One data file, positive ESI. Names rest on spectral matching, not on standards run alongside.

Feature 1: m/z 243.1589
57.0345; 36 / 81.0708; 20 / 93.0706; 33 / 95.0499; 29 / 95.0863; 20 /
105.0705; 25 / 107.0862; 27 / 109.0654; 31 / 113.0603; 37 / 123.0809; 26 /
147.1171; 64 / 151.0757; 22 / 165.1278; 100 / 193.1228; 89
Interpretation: C13H23O4+; most likely C13H22O4 as [M+H]+. No structure assigned. Retention 9.5 min.

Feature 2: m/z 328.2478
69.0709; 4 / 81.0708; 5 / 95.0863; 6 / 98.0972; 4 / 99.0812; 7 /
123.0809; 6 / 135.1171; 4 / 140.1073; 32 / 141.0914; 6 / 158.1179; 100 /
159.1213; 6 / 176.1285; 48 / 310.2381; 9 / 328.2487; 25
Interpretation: The precursor loses H2O (water) to 310.2381. [M+H]+ of C18H33NO4; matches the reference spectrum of CC(C)CC1NC(=O)CCCCCCCC(C)OC(=O)CC1O. Stereochemistry is not determined. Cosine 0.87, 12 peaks. Retention 9.5 min.

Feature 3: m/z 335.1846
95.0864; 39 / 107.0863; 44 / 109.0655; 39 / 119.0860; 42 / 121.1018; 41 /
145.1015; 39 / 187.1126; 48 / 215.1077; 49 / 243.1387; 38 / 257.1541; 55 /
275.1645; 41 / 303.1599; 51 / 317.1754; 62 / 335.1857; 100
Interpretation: Assigned ions: 317.1754 C19H25O4+, 257.1541 C17H21O2+. The ion is C19H27O5+. Retention 9.5 min.

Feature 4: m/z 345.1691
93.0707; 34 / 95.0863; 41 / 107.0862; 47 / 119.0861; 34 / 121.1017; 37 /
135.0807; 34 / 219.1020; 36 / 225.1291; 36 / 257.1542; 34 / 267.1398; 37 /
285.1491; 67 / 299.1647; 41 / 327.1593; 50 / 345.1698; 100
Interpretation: The ion is C20H25O5+. Retention 9.5 min.

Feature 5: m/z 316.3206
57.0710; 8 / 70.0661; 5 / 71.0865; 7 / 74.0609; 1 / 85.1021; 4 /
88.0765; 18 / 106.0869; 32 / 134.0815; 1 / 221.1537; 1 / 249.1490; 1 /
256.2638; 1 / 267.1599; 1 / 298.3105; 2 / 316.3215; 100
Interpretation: The ion is C19H42NO2+. Retention 9.5 min.

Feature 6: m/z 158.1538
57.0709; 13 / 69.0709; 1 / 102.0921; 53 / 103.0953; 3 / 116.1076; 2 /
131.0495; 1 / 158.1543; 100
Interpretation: C9H20NO+; most likely C9H19NO as [M+H]+. No structure assigned. Retention 9.5 min.

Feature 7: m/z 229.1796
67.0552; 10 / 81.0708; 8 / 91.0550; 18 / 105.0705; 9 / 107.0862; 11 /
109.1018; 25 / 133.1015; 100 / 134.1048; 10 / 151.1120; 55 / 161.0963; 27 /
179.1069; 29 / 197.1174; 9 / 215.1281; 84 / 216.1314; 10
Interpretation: Assigned ions: 151.1120 C10H15O+, 109.1018 C8H13+, 107.0862 C8H11+, 105.0705 C8H9+, 91.0550 C7H7+, 67.0552 C5H7+. C13H25O3+; most likely C13H24O3 as [M+H]+. No structure assigned. Retention 9.5 min.

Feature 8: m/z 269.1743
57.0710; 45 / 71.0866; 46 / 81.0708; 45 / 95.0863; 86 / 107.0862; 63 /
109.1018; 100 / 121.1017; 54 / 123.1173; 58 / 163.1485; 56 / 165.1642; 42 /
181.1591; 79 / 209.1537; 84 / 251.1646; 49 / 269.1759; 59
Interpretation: Fragment formulas: 209.1537 C13H21O2+, 109.1018 C8H13+, 95.0863 C7H11+. The ion is C15H25O4+. Retention 9.5 min.

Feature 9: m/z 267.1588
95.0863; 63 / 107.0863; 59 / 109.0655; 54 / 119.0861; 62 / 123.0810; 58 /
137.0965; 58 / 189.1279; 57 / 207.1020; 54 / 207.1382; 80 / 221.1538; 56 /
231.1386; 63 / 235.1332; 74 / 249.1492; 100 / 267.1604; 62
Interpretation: The ion is C15H23O4+. Retention 9.5 min.

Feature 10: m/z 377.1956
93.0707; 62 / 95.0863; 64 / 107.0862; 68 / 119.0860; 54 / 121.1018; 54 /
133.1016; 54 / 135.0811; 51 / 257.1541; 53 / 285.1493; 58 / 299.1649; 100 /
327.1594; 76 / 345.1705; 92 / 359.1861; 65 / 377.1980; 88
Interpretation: Main product ions: 359.1861 C21H27O5+, 345.1705 C20H25O5+, 327.1594 C20H23O4+, 299.1649 C19H23O3+, 107.0862 C8H11+, 95.0863 C7H11+. C21H29O6+; most likely C21H28O6 as [M+H]+. No structure assigned. Likely class: Prenol lipids. Retention 9.6 min.

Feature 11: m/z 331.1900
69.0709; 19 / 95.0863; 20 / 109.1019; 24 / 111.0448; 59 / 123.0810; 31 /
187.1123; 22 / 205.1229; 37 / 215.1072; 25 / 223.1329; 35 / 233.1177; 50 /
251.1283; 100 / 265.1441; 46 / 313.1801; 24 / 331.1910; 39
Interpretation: Peaks explained: 265.1441 C15H21O4+, 251.1283 C14H19O4+, 233.1177 C14H17O3+, 111.0448 C6H7O2+. The ion is C20H27O4+. Retention 9.6 min.

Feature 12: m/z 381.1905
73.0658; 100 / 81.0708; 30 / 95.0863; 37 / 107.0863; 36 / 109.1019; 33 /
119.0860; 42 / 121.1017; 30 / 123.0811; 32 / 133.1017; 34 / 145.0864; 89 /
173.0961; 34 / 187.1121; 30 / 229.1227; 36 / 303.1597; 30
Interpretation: C20H29O7+; most likely C20H28O7 as [M+H]+. No structure assigned. Retention 9.6 min.

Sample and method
Source given for the study: environmental samples
Material: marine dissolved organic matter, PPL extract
Extract: PPL solid-phase extraction
Method: laboratory 12
Study: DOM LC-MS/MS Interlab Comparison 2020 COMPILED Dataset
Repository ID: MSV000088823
